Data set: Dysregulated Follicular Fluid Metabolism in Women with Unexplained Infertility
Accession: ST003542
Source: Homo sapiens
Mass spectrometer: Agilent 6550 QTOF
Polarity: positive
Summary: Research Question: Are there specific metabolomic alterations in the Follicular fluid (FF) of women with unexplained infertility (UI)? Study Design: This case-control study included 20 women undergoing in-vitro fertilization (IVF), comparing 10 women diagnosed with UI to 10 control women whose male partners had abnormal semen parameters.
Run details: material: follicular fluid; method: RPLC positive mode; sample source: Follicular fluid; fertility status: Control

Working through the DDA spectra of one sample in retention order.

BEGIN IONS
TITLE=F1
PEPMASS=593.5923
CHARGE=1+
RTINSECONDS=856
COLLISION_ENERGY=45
310.307 100 C20H40NO+
309.323 19 C20H41N2+
311.309 6
282.278 4
219.110 4
114.090 3
364.137 3
165.162 2
121.074 2
110.058 2
END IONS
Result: Ion C38H77N2O2+, likely [M+H]+ of C38H76N2O2; structure open.
Ranked candidates for C38H76N2O2 [M+H]+: CCCCCCCCCCCCCCCCCC(=O)NCCNC(=O)CCCCCCCCCCCCCCCCC: 0.57; N-(2-aminoethyl)-N-octadecanoyloctadecanamide, CCCCCCCCCCCCCCCCCC(=O)N(CCN)C(=O)CCCCCCCCCCCCCCCCC: 0.04; something else: 0.39

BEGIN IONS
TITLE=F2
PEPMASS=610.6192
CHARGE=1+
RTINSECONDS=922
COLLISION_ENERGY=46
282.275 100 C18H36NO+
310.306 96 C20H40NO+
281.291 16 C18H37N2+
195.063 14
309.320 14
174.090 8
299.299 7
311.311 5
143.068 5
168.062 4
END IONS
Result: Ion formula C38H80N3O2+; adduct and structure open. This ion alone may not settle the call.

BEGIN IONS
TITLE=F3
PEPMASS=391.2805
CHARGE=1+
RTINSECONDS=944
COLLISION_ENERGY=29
149.022 100 C8H5O3+
249.011 6
105.067 5
244.128 4
153.089 4 C9H13O2+
153.053 4 C8H9O3+
113.057 4
114.125 4
160.095 4
177.091 3
END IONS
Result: Ion formula C24H39O4+; adduct and structure open. Likely class: Benzene and substituted derivatives.
Ranked candidates for C24H38O4 [M+H]+: Diisooctyl phthalate, CC(C)CCCCCOC(=O)c1ccccc1C(=O)OCCCCCC(C)C: 0.04; Dioctyl Phthalate, CCCCCCCCOC(=O)c1ccccc1C(=O)OCCCCCCCC: 0.04; Di-n-2-propylpentylphthalate, CCCC(CCC)COC(=O)c1ccccc1C(=O)OCC(CCC)CCC: 0.04; something else: 0.88

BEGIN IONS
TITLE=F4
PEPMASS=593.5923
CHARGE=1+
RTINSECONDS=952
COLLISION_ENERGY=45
310.307 100 C20H40NO+
309.324 12 C20H41N2+
311.311 5
338.335 5
296.253 3
133.083 3
308.294 3
114.090 2
124.111 2
197.200 2
END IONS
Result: Ion C38H77N2O2+, likely [M+H]+ of C38H76N2O2; structure open.
Ranked candidates for C38H76N2O2 [M+H]+: CCCCCCCCCCCCCCCCCC(=O)NCCNC(=O)CCCCCCCCCCCCCCCCC: 0.57; N-(2-aminoethyl)-N-octadecanoyloctadecanamide, CCCCCCCCCCCCCCCCCC(=O)N(CCN)C(=O)CCCCCCCCCCCCCCCCC: 0.04; something else: 0.39

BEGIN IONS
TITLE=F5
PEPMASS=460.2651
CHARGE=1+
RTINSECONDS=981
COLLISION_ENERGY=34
119.083 100 C9H11+
135.079 40 C9H11O+
107.083 13
120.088 12
111.043 11 C6H7O2+
354.150 7
133.064 6 C9H9O+
104.023 5
136.081 5
133.083 5
END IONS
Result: Ion formula C26H38NO6+; adduct and structure open.

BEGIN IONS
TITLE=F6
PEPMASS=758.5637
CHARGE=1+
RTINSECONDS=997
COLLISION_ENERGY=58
184.071 100 C5H15NO4P+
125.000 13
114.091 6
233.064 3
185.078 3
227.195 3
146.979 2
247.042 2
163.146 2
696.502 2
END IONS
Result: Lipid PC 34:2 (C42H80NO8P, [M+H]+); chains and positions are not fixed.

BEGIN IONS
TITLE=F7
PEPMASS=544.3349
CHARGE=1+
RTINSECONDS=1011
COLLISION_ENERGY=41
184.071 100
104.105 75 C5H14NO+
124.998 35
114.089 12
166.061 6
300.819 4
185.073 4
105.108 4
216.119 4
119.085 4
END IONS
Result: Ion formula C26H52NNaO7P+; adduct and structure open. This ion alone may not settle the call.
